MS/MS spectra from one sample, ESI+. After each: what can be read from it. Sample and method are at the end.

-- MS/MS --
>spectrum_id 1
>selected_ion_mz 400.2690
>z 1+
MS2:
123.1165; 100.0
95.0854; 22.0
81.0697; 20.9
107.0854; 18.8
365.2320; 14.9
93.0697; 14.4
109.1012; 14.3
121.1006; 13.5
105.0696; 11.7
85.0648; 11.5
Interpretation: Ion formula C21H38NO6+; adduct and structure open. tR 383 s.
Peak formulas, by exact mass: 81.0697 C6H9+ | 85.0648 C5H9O+ | 93.0697 C7H9+ | 95.0854 C7H11+ | 105.0696 C8H9+ | 107.0854 C8H11+ | 109.1012 C8H13+ | 121.1006 C9H13+ | 123.1165 C9H15+ | 365.2320 C21H33O5+ loss of H2O + NH3

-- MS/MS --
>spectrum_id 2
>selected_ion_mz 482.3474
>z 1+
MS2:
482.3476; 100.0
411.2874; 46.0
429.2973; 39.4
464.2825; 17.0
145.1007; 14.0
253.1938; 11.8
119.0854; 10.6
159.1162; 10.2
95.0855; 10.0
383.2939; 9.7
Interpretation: Likely formula C27H44O6 ([M+NH4]+, ion C27H48NO6+). Likely class: Steroids and steroid derivatives. tR 387 s.
Peak formulas, by exact mass: 95.0855 C7H11+ | 119.0854 C9H11+ | 145.1007 C11H13+ | 159.1162 C12H15+ | 253.1938 C19H25+ | 383.2939 C26H39O2+ loss of CH9NO4 | 411.2874 C27H39O3+ loss of H9NO3 | 482.3476 precursor

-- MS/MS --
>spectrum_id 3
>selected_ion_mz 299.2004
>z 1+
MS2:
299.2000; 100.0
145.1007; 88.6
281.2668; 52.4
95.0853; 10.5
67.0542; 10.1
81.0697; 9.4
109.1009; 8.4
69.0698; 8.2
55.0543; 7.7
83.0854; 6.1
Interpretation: Ion formula C20H27O2+; adduct and structure open. tR 389 s.
Peak formulas, by exact mass: 55.0543 C4H7+ | 67.0542 C5H7+ | 69.0698 C5H9+ | 81.0697 C6H9+ | 83.0854 C6H11+ | 95.0853 C7H11+ | 109.1009 C8H13+ | 145.1007 C11H13+ | 299.2000 precursor
Possible structures (probability): CC(C)(O)c1ccc2c(c1)CCC1C(C)(C(=O)O)CCCC21C as [M+H-H2O]+, p=24% | C=CCc1ccc2c(c1)CCC1C(C)(C(=O)O)CCCC21C as [M+H]+, p=5% | 3,4-didehydroretinoic acid, CC(C=CC1=C(C)C=CCC1(C)C)=CC=CC(C)=CC(=O)O as [M+H]+, p=4% | none of these, p=67%

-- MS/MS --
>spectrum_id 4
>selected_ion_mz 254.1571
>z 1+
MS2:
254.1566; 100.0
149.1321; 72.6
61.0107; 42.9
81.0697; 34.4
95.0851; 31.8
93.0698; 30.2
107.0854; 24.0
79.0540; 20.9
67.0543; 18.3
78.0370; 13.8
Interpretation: Ion formula C14H24NOS+; adduct and structure open. tR 389 s.
Peak formulas, by exact mass: 61.0107 C2H5S+ | 67.0543 C5H7+ | 78.0370 C2H8NS+ | 79.0540 C6H7+ | 81.0697 C6H9+ | 93.0698 C7H9+ | 95.0851 C7H11+ | 107.0854 C8H11+ | 149.1321 C11H17+ | 254.1566 precursor

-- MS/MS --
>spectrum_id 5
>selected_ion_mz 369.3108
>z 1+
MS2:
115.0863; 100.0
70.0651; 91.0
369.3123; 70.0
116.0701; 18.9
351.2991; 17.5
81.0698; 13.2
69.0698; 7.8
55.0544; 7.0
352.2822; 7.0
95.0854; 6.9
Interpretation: Lipid FA 16:1 amide of ornithine (C21H40N2O3, [M+H]+), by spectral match. Compound class: N-acyl amide. tR 392 s.
Peak formulas, by exact mass: 55.0544 C4H7+ | 69.0698 C5H9+ | 70.0651 C4H8N+ | 81.0698 C6H9+ | 95.0854 C7H11+ | 115.0863 C5H11N2O+ | 116.0701 C5H10NO2+ | 351.2991 C21H39N2O2+ loss of H2O | 369.3123 precursor

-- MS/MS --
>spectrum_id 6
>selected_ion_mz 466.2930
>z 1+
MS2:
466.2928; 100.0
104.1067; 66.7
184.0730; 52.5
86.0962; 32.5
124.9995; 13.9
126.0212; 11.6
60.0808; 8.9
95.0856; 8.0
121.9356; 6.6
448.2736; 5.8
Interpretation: LPC 14:1, C22H44NO7P, [M+H]+; lysophosphatidylcholine by its class-specific fragments. The chain is known only by its carbons and double bonds. tR 393 s.
Peak formulas, by exact mass: 60.0808 C3H10N+ | 86.0962 C5H12N+ | 95.0856 C7H11+ | 104.1067 C5H14NO+ | 124.9995 C2H6O4P+ | 184.0730 C5H15NO4P+ | 466.2928 precursor

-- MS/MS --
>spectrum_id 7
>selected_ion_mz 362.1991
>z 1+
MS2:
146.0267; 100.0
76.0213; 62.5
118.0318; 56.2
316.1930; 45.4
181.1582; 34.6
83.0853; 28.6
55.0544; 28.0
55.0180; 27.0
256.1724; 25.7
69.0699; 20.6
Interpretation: Likely formula C17H31NO5S ([M+H]+, ion C17H32NO5S+). Likely class: Carboxylic acids and derivatives. tR 394 s.
Peak formulas, by exact mass: 55.0180 C3H3O+ | 55.0544 C4H7+ | 69.0699 C5H9+ | 76.0213 C2H6NS+ | 83.0853 C6H11+ | 118.0318 C4H8NOS+ | 146.0267 C5H8NO2S+ | 181.1582 C12H21O+ | 256.1724 C14H26NOS+ | 316.1930 C16H30NO3S+ loss of CH2O2
Possible structures for C17H31NO5S [M+H]+ (probability): CCCCCCCCCC(CC(=O)O)SCC(NC(C)=O)C(=O)O (in silico), p=11% | CCCCCCCCCC(O)CC(=O)SCC(NC(C)=O)C(=O)O (in silico), p=7% | none of these, p=82%

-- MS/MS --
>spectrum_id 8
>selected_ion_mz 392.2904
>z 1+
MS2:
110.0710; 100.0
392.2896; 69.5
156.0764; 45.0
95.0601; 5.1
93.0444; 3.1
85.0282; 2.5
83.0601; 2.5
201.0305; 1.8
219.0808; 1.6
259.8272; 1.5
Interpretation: Likely formula C22H37N3O3 ([M+H]+, ion C22H38N3O3+). Likely class: Carboxylic acids and derivatives. tR 394 s.
Peak formulas, by exact mass: 95.0601 C5H7N2+ | 110.0710 C5H8N3+ | 156.0764 C6H10N3O2+ | 392.2896 precursor

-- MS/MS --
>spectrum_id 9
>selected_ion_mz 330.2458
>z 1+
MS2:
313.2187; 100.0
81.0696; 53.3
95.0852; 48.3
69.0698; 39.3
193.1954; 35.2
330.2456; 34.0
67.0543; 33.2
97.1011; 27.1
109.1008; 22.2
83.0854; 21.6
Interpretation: Level 4: C18H35NO2S | [M+H]+. tR 395 s.
Peak formulas, by exact mass: 67.0543 C5H7+ | 69.0698 C5H9+ | 81.0696 C6H9+ | 83.0854 C6H11+ | 95.0852 C7H11+ | 97.1011 C7H13+ | 109.1008 C8H13+ | 193.1954 C14H25+ | 313.2187 C18H33O2S+ loss of NH3 | 330.2456 precursor

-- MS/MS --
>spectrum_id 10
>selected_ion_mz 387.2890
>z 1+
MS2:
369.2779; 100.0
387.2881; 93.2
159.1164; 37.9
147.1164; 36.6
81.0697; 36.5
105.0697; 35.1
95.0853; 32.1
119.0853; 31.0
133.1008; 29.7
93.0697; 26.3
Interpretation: Ion formula C25H39O3+; adduct and structure open. Likely class: Steroids and steroid derivatives. tR 401 s.
Peak formulas, by exact mass: 81.0697 C6H9+ | 93.0697 C7H9+ | 95.0853 C7H11+ | 105.0697 C8H9+ | 119.0853 C9H11+ | 133.1008 C10H13+ | 147.1164 C11H15+ | 159.1164 C12H15+ | 369.2779 C25H37O2+ loss of H2O | 387.2881 precursor

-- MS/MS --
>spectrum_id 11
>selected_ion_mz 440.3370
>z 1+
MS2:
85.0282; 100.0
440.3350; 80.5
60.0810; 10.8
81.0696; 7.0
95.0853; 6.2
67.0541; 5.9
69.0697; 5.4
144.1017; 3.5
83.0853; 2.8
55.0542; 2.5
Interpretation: Level 3: CAR 18:2;O | C25H45NO5 | [M+H]+. tR 404 s.
Peak formulas, by exact mass: 60.0810 C3H10N+ | 67.0541 C5H7+ | 69.0697 C5H9+ | 81.0696 C6H9+ | 85.0282 C4H5O2+ | 95.0853 C7H11+ | 440.3350 precursor

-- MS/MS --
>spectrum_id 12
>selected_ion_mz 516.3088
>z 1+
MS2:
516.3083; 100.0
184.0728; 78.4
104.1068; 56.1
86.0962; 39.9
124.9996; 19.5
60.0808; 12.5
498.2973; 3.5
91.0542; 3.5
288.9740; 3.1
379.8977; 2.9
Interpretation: LPC 18:4, C26H46NO7P, [M+H]+; lysophosphatidylcholine by its class-specific fragments. The chain is known only by its carbons and double bonds. tR 404 s.
Peak formulas, by exact mass: 60.0808 C3H10N+ | 86.0962 C5H12N+ | 91.0542 C7H7+ | 104.1068 C5H14NO+ | 124.9996 C2H6O4P+ | 184.0728 C5H15NO4P+ | 498.2973 C26H45NO6P+ loss of H2O | 516.3083 precursor

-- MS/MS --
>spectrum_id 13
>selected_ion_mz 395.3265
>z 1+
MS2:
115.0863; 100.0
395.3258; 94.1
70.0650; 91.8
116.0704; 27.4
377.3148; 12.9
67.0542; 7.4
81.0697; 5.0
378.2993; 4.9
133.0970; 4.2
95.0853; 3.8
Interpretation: Likely formula C23H42N2O3 ([M+H]+, ion C23H43N2O3+). Likely class: Carboxylic acids and derivatives. tR 405 s.
Peak formulas, by exact mass: 67.0542 C5H7+ | 70.0650 C4H8N+ | 81.0697 C6H9+ | 115.0863 C5H11N2O+ | 116.0704 C5H10NO2+ | 133.0970 C5H13N2O2+ | 377.3148 C23H41N2O2+ loss of H2O | 378.2993 C23H40NO3+ loss of NH3 | 395.3258 precursor

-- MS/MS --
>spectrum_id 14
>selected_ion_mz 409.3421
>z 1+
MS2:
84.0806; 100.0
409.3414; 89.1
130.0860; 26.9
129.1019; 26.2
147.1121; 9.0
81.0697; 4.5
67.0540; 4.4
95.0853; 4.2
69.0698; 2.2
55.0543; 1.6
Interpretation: [M+H]+ of FA 18:2 amide of lysine, C24H44N2O3; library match, given at the level the spectrum supports. Belongs to N-acyl amide. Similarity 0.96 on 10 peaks. tR 406 s.
Peak formulas, by exact mass: 55.0543 C4H7+ | 67.0540 C5H7+ | 69.0698 C5H9+ | 81.0697 C6H9+ | 84.0806 C5H10N+ | 95.0853 C7H11+ | 129.1019 C6H13N2O+ | 130.0860 C6H12NO2+ | 147.1121 C6H15N2O2+ | 409.3414 precursor

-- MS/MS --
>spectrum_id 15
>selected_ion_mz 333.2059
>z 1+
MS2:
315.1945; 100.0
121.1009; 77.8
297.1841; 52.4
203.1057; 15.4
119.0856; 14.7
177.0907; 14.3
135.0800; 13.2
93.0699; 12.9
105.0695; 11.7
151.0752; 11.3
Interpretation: Ion formula C20H29O4+; adduct and structure open. tR 409 s.
Peak formulas, by exact mass: 93.0699 C7H9+ | 105.0695 C8H9+ | 119.0856 C9H11+ | 121.1009 C9H13+ | 135.0800 C9H11O+ | 151.0752 C9H11O2+ | 177.0907 C11H13O2+ | 203.1057 C13H15O2+ | 297.1841 C20H25O2+ loss of 2 H2O | 315.1945 C20H27O3+ loss of H2O

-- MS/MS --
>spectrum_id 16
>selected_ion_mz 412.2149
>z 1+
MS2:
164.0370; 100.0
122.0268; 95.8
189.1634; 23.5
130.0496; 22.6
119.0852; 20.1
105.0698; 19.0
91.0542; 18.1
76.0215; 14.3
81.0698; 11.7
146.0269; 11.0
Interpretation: Likely formula C21H33NO5S ([M+H]+, ion C21H34NO5S+). Likely class: Carboxylic acids and derivatives. tR 410 s.
Peak formulas, by exact mass: 76.0215 C2H6NS+ | 81.0698 C6H9+ | 91.0542 C7H7+ | 105.0698 C8H9+ | 119.0852 C9H11+ | 122.0268 C3H8NO2S+ | 130.0496 C5H8NO3+ | 146.0269 C5H8NO2S+ | 164.0370 C5H10NO3S+ | 189.1634 C14H21+
Possible structures for C21H33NO5S [M+H]+ (probability): CCCCCCCC=CC=CC=CC(CC(=O)O)SCC(NC(C)=O)C(=O)O (in silico), p=14% | CCCCCC=CC=CC=CC(CCCC(=O)O)SCC(NC(C)=O)C(=O)O (in silico), p=3% | none of these, p=83%

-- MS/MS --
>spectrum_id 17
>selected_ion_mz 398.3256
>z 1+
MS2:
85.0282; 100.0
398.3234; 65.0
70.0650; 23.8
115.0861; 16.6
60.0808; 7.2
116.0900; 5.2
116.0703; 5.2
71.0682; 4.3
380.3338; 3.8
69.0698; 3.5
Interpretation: Ion formula C23H44NO4+; adduct and structure open. Likely class: Fatty Acyls. tR 418 s.
Peak formulas, by exact mass: 60.0808 C3H10N+ | 70.0650 C4H8N+ | 85.0282 C4H5O2+ | 116.0703 C5H10NO2+ | 398.3234 precursor

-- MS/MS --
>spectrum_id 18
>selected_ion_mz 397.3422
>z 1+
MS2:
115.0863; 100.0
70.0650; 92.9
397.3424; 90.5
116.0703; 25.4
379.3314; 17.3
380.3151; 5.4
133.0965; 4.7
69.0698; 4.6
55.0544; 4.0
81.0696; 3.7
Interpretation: Likely formula C23H44N2O3 ([M+H]+, ion C23H45N2O3+). Likely class: Carboxylic acids and derivatives. tR 419 s.
Peak formulas, by exact mass: 69.0698 C5H9+ | 70.0650 C4H8N+ | 115.0863 C5H11N2O+ | 116.0703 C5H10NO2+ | 133.0965 C5H13N2O2+ | 379.3314 C23H43N2O2+ loss of H2O | 380.3151 C23H42NO3+ loss of NH3 | 397.3424 precursor

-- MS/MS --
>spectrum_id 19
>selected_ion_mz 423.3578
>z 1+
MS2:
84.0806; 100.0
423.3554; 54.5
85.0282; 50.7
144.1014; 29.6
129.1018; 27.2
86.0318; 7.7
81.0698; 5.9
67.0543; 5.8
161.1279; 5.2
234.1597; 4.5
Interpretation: Likely formula C25H46N2O3 ([M+H]+, ion C25H47N2O3+). Likely class: Carboxylic acids and derivatives. tR 421 s.
Peak formulas, by exact mass: 67.0543 C5H7+ | 81.0698 C6H9+ | 84.0806 C5H10N+ | 85.0282 C4H5O2+ | 129.1018 C6H13N2O+ | 144.1014 C7H14NO2+ | 161.1279 C7H17N2O2+ | 423.3554 precursor
Possible structures for C25H46N2O3 [M+H]+ (probability): methyl (2S)-6-amino-2-(octadeca-2,4-dienoylamino)hexanoate, CCCCCCCCCCCCCC=CC=CC(=O)NC(CCCCN)C(=O)OC, p=30% | none of these, p=70%

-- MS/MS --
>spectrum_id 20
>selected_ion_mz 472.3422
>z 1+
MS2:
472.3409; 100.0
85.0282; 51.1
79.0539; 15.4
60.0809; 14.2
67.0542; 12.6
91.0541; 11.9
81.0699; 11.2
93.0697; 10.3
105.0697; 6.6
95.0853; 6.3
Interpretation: Ion formula C29H46NO4+; adduct and structure open. Likely class: Fatty Acyls. tR 424 s.
Peak formulas, by exact mass: 60.0809 C3H10N+ | 67.0542 C5H7+ | 79.0539 C6H7+ | 81.0699 C6H9+ | 85.0282 C4H5O2+ | 91.0541 C7H7+ | 93.0697 C7H9+ | 95.0853 C7H11+ | 105.0697 C8H9+ | 472.3409 precursor

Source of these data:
Species: Mus musculus
MS platform: Q Exactive
Title: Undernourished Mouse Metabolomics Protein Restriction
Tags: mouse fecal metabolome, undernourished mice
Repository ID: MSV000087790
